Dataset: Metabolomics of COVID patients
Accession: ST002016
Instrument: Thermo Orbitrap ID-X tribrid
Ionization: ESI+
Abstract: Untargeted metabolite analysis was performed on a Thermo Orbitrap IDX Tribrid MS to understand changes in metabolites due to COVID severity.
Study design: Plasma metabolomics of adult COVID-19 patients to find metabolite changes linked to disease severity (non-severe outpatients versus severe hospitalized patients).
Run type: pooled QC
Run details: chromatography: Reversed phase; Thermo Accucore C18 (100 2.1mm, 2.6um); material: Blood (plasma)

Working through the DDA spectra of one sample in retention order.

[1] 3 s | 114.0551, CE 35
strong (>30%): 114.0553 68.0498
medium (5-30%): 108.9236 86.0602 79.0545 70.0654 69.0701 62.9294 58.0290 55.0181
The ion is C5H8NO2+. Confidence 1.00.
Assigned peaks: 114.0553 precursor; 86.0602 C4H8NO+ (CO lost); 70.0654 C4H8N+ (CO2 lost); 68.0498 C4H6N+ (CH2O2 lost); 58.0290 C2H4NO+ (C3H4O lost); 55.0181 C3H3O+ (C2H5NO lost)

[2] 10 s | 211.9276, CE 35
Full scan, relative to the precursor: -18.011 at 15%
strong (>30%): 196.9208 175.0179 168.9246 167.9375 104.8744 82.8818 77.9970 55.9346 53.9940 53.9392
Unassigned.

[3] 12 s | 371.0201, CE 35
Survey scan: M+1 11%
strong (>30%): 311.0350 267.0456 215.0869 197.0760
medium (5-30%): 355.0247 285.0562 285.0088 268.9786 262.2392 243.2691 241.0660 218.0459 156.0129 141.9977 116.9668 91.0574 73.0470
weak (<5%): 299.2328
Unassigned.

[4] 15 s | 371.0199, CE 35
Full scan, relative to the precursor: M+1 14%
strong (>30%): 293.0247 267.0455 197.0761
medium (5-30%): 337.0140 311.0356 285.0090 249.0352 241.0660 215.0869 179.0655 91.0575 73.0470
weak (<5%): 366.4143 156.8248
Unassigned.

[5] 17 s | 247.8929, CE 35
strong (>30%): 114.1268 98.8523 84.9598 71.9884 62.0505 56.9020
No confident match or formula.

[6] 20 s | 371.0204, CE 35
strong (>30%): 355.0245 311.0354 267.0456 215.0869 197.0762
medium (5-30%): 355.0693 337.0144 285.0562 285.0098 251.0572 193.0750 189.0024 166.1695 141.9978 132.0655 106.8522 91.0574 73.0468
Unknown.

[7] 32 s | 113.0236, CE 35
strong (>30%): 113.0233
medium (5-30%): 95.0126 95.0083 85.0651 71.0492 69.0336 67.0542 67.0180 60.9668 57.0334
Likely formula C5H4O3 ([M+H]+, ion C5H5O3+). Confidence 0.96.
Assigned peaks: 113.0233 precursor; 95.0126 C5H3O2+ (H2O lost); 69.0336 C4H5O+ (CO2 lost); 67.0180 C4H3O+ (CH2O2 lost); 57.0334 C3H5O+ (C2O2 lost)
Possible structures for C5H4O3 [M+H]+ (probability): 3-Furoic acid, O=C(O)c1ccoc1 0.48; other 0.52

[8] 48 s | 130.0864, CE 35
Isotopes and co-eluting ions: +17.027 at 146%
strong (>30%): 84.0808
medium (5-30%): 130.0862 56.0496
Likely formula C6H11NO2 ([M+H]+, ion C6H12NO2+). Confidence 0.97.
Assigned peaks: 130.0862 precursor; 84.0808 C5H10N+ (CH2O2 lost); 56.0496 C3H6N+ (C3H6O2 lost)
Possible structures for C6H11NO2 [M+H]+ (probability): Pipecolic acid, O=C(O)C1CCCCN1 0.37; cycloleucine, NC1(C(=O)O)CCCC1 0.04; N-Methyl-L-proline, CN1CCCC1C(=O)O 0.04; other 0.55

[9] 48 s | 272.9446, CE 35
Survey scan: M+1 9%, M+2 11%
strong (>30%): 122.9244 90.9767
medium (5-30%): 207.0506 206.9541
Unassigned.

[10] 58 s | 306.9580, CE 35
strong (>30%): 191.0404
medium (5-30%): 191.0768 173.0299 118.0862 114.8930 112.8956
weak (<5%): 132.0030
No annotation.

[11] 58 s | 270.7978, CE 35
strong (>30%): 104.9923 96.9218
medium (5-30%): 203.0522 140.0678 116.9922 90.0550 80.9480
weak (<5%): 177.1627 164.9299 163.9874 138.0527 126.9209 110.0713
Not annotated.

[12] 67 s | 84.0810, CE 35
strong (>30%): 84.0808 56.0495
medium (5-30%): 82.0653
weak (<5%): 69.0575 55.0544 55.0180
The ion is C5H10N+. Confidence 1.00.
Assigned peaks: 84.0808 precursor; 56.0495 C3H6N+ (C2H4 lost)
Possible structures (probability): Prolinol, OCC1CCCN1 as [M+H-H2O]+ 0.11; piperidin-3-ol, OC1CCCNC1 as [M+H-H2O]+ 0.10; Tetrahydropyridine, C1=CNCCC1 as [M+H]+ 0.05; other 0.74

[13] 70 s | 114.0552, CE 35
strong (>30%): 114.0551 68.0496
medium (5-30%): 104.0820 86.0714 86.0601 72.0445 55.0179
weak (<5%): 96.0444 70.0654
The ion is C5H8NO2+. Likely class: Carboxylic acids and derivatives. May be an in-source fragment. Confidence 1.00.
Assigned peaks: 114.0551 precursor; 96.0444 C5H6NO+ (H2O lost); 86.0601 C4H8NO+ (CO lost); 72.0445 C3H6NO+ (C2H2O lost); 70.0654 C4H8N+ (CO2 lost); 68.0496 C4H6N+ (CH2O2 lost); 55.0179 C3H3O+ (C2H5NO lost)

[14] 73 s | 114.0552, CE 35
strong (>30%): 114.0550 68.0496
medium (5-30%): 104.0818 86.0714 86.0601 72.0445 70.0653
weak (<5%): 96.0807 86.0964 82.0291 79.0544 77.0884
The ion is C5H8NO2+. Likely class: Carboxylic acids and derivatives. May be an in-source fragment. Confidence 1.00.
Assigned peaks: 114.0550 precursor; 86.0601 C4H8NO+ (CO lost); 72.0445 C3H6NO+ (C2H2O lost); 70.0653 C4H8N+ (CO2 lost); 68.0496 C4H6N+ (CH2O2 lost)

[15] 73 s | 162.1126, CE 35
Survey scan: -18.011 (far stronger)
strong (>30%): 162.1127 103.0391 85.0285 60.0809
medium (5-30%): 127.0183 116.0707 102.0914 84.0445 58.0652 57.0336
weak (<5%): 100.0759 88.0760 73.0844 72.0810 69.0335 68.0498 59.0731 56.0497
The ion is C7H16NO3+. Likely class: Organonitrogen compounds. Confidence 1.00.
Assigned peaks: 162.1127 precursor; 116.0707 C5H10NO2+ (C2H6O lost); 103.0391 C4H7O3+ (C3H9N lost); 102.0914 C5H12NO+ (C2H4O2 lost); 88.0760 C4H10NO+ (C3H6O2 lost); 85.0285 C4H5O2+ (C3H11NO lost); 84.0445 C4H6NO+ (C3H10O2 lost); 72.0810 C4H10N+ (C3H6O3 lost); 68.0498 C4H6N+ (C3H10O3 lost); 60.0809 C3H10N+; 58.0652 C3H8N+; 57.0336 C3H5O+; 56.0497 C3H6N+

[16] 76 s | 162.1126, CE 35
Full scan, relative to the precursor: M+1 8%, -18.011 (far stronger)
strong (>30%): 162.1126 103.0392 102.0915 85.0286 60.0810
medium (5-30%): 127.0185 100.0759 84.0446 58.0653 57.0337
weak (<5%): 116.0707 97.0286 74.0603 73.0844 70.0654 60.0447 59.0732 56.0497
The ion is C7H16NO3+. Likely class: Organonitrogen compounds. Confidence 1.00.
Assigned peaks: 162.1126 precursor; 116.0707 C5H10NO2+ (C2H6O lost); 103.0392 C4H7O3+ (C3H9N lost); 102.0915 C5H12NO+ (C2H4O2 lost); 100.0759 C5H10NO+ (C2H6O2 lost); 85.0286 C4H5O2+ (C3H11NO lost); 84.0446 C4H6NO+ (C3H10O2 lost); 74.0603 C3H8NO+ (C4H8O2 lost); 70.0654 C4H8N+ (C3H8O3 lost); 60.0810 C3H10N+; 60.0447 C2H6NO+; 58.0653 C3H8N+; 57.0337 C3H5O+; 56.0497 C3H6N+

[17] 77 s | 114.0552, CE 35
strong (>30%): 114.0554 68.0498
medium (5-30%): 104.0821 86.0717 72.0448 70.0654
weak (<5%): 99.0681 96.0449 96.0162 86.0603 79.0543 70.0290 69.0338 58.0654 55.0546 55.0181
The ion is C5H8NO2+. Confidence 1.00.
Assigned peaks: 114.0554 precursor; 96.0449 C5H6NO+ (H2O lost); 86.0603 C4H8NO+ (CO lost); 72.0448 C3H6NO+ (C2H2O lost); 70.0654 C4H8N+ (CO2 lost); 69.0338 C4H5O+ (CH3NO lost); 68.0498 C4H6N+ (CH2O2 lost)
Possible structures (probability): 1-Pyrroline-5-carboxylic acid, O=C(O)C1CCC=N1 as [M+H]+ 0.18; 4-hydroxyproline, O=C(O)C1CC(O)CN1 as [M+H-H2O]+ 0.05; Propargylglycine, C#CCC(N)C(=O)O as [M+H]+ 0.04; Acetic acid, 2-(prop-2-ynylamino)-, C#CCNCC(=O)O as [M+H]+ 0.03; other 0.70

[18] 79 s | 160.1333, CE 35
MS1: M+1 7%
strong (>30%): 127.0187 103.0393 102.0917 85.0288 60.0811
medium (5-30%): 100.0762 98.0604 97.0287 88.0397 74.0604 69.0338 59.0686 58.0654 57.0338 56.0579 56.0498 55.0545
The ion is C8H18NO2+. Confidence 1.00.
Assigned peaks: 102.0917 C5H12NO+ (C3H6O lost); 100.0762 C5H10NO+ (C3H8O lost); 98.0604 C5H8NO+ (C3H10O lost); 88.0397 C3H6NO2+ (C5H12 lost); 85.0288 C4H5O2+ (C4H13N lost); 74.0604 C3H8NO+ (C5H10O lost); 69.0338 C4H5O+ (C4H13NO lost); 60.0811 C3H10N+; 58.0654 C3H8N+; 57.0338 C3H5O+; 56.0498 C3H6N+; 55.0545 C4H7+
Possible structures for C8H18NO2 [M]+ (probability): (2-hydroxy-4-oxopentyl)-trimethylazanium, CC(=O)CC(O)C[N+](C)(C)C 0.50; other 0.50

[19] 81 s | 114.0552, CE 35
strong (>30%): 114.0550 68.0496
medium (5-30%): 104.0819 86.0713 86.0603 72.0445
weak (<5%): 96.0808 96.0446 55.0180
The ion is C5H8NO2+. Likely class: Carboxylic acids and derivatives. Confidence 1.00.
Assigned peaks: 114.0550 precursor; 96.0446 C5H6NO+ (H2O lost); 86.0603 C4H8NO+ (CO lost); 72.0445 C3H6NO+ (C2H2O lost); 68.0496 C4H6N+ (CH2O2 lost); 55.0180 C3H3O+ (C2H5NO lost)
Possible structures (probability): 1-Pyrroline-5-carboxylic acid, O=C(O)C1CCC=N1 as [M+H]+ 0.18; 4-hydroxyproline, O=C(O)C1CC(O)CN1 as [M+H-H2O]+ 0.05; Propargylglycine, C#CCC(N)C(=O)O as [M+H]+ 0.04; Acetic acid, 2-(prop-2-ynylamino)-, C#CCNCC(=O)O as [M+H]+ 0.03; other 0.70

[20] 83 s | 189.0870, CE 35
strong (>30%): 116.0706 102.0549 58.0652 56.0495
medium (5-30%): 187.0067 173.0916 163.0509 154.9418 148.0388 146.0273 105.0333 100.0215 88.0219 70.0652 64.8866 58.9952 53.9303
The ion is C7H13N2O4+. Likely class: Carboxylic acids and derivatives. Confidence 0.98.
Assigned peaks: 116.0706 C5H10NO2+ (C2H3NO2 lost); 102.0549 C4H8NO2+ (C3H5NO2 lost); 70.0652 C4H8N+; 58.0652 C3H8N+; 56.0495 C3H6N+

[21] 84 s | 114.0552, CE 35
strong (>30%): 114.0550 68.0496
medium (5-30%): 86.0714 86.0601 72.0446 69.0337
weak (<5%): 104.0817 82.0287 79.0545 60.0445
The ion is C5H8NO2+. Confidence 1.00.
Assigned peaks: 114.0550 precursor; 86.0601 C4H8NO+ (CO lost); 82.0287 C4H4NO+ (CH4O lost); 72.0446 C3H6NO+ (C2H2O lost); 69.0337 C4H5O+ (CH3NO lost); 68.0496 C4H6N+ (CH2O2 lost)
Possible structures (probability): 1-Pyrroline-5-carboxylic acid, O=C(O)C1CCC=N1 as [M+H]+ 0.35; 4-hydroxyproline, O=C(O)C1CC(O)CN1 as [M+H-H2O]+ 0.05; Propargylglycine, C#CCC(N)C(=O)O as [M+H]+ 0.04; Acetic acid, 2-(prop-2-ynylamino)-, C#CCNCC(=O)O as [M+H]+ 0.03; other 0.53

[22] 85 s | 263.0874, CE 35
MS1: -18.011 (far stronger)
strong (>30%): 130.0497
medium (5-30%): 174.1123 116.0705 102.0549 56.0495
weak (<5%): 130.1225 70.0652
Likely formula C9H14N2O7 ([M+H]+, ion C9H15N2O7+). Likely class: Carboxylic acids and derivatives. Confidence 0.93.
Assigned peaks: 130.0497 C5H8NO3+; 116.0705 C5H10NO2+; 102.0549 C4H8NO2+; 56.0495 C3H6N+
Possible structures for C9H14N2O7 [M+H]+ (probability): O=CN(CCN(CC(=O)O)CC(=O)O)CC(=O)O (in silico) 0.21; other 0.79

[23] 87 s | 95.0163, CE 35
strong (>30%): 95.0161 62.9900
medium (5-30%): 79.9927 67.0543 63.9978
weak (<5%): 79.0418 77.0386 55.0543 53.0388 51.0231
The ion is C2H7O2S+. Confidence 0.98.
Assigned peaks: 95.0161 precursor; 62.9900 CH3OS+ (CH4O lost)

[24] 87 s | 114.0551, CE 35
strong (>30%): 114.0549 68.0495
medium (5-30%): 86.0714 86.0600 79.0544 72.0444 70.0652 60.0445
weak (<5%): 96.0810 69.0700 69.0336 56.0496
The ion is C5H8NO2+. Confidence 1.00.
Assigned peaks: 114.0549 precursor; 86.0600 C4H8NO+ (CO lost); 72.0444 C3H6NO+ (C2H2O lost); 70.0652 C4H8N+ (CO2 lost); 69.0336 C4H5O+ (CH3NO lost); 68.0495 C4H6N+ (CH2O2 lost); 60.0445 C2H6NO+ (C3H2O lost)
Possible structures (probability): 1-Pyrroline-5-carboxylic acid, O=C(O)C1CCC=N1 as [M+H]+ 0.35; 4-hydroxyproline, O=C(O)C1CC(O)CN1 as [M+H-H2O]+ 0.05; Propargylglycine, C#CCC(N)C(=O)O as [M+H]+ 0.04; Acetic acid, 2-(prop-2-ynylamino)-, C#CCNCC(=O)O as [M+H]+ 0.03; other 0.53

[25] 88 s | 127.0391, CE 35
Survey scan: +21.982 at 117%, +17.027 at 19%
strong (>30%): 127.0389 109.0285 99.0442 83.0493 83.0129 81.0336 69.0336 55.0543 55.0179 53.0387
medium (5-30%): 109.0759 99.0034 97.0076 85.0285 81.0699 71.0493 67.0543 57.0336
The ion is C6H7O3+. Confidence 1.00.
Assigned peaks: 127.0389 precursor; 109.0285 C6H5O2+ (H2O lost); 99.0442 C5H7O2+ (CO lost); 85.0285 C4H5O2+ (C2H2O lost); 83.0493 C5H7O+ (CO2 lost); 83.0129 C4H3O2+ (C2H4O lost); 81.0336 C5H5O+ (CH2O2 lost); 71.0493 C4H7O+ (C2O2 lost); 69.0336 C4H5O+ (C2H2O2 lost); 57.0336 C3H5O+ (C3H2O2 lost); 55.0543 C4H7+ (C2O3 lost); 55.0179 C3H3O+ (C3H4O2 lost); 53.0387 C4H5+ (C2H2O3 lost)

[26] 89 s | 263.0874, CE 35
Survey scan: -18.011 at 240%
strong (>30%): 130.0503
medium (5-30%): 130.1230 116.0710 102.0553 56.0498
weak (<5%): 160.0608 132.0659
Likely formula C9H14N2O7 ([M+H]+, ion C9H15N2O7+). Likely class: Carboxylic acids and derivatives. Confidence 0.93.
Assigned peaks: 130.0503 C5H8NO3+; 116.0710 C5H10NO2+; 102.0553 C4H8NO2+; 56.0498 C3H6N+
Possible structures for C9H14N2O7 [M+H]+ (probability): O=CN(CCN(CC(=O)O)CC(=O)O)CC(=O)O (in silico) 0.21; other 0.79

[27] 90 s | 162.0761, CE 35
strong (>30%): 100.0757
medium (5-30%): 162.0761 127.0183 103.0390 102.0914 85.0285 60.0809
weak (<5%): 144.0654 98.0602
The ion is C6H12NO4+. Confidence 0.98.
Assigned peaks: 162.0761 precursor; 103.0390 C4H7O3+ (C2H5NO lost); 100.0757 C5H10NO+ (CH2O3 lost); 85.0285 C4H5O2+ (C2H7NO2 lost); 60.0809 C3H10N+

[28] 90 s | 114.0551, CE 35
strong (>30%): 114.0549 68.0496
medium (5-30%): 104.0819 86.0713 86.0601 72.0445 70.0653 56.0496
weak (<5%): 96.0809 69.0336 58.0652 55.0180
The ion is C5H8NO2+. Likely class: Carboxylic acids and derivatives. Confidence 1.00.
Assigned peaks: 114.0549 precursor; 86.0601 C4H8NO+ (CO lost); 72.0445 C3H6NO+ (C2H2O lost); 70.0653 C4H8N+ (CO2 lost); 69.0336 C4H5O+ (CH3NO lost); 68.0496 C4H6N+ (CH2O2 lost); 58.0652 C3H8N+ (C2O2 lost); 56.0496 C3H6N+ (C2H2O2 lost); 55.0180 C3H3O+ (C2H5NO lost)
Possible structures (probability): 1-Pyrroline-5-carboxylic acid, O=C(O)C1CCC=N1 as [M+H]+ 0.35; 4-hydroxyproline, O=C(O)C1CC(O)CN1 as [M+H-H2O]+ 0.05; Propargylglycine, C#CCC(N)C(=O)O as [M+H]+ 0.04; Acetic acid, 2-(prop-2-ynylamino)-, C#CCNCC(=O)O as [M+H]+ 0.03; other 0.53

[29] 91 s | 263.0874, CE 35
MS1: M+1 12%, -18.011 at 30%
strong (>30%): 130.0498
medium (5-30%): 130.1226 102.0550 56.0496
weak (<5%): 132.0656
Likely formula C9H14N2O7 ([M+H]+, ion C9H15N2O7+). Likely class: Carboxylic acids and derivatives. Confidence 0.94.
Assigned peaks: 130.0498 C5H8NO3+; 102.0550 C4H8NO2+; 56.0496 C3H6N+
Possible structures for C9H14N2O7 [M+H]+ (probability): O=CN(CCN(CC(=O)O)CC(=O)O)CC(=O)O (in silico) 0.21; other 0.79
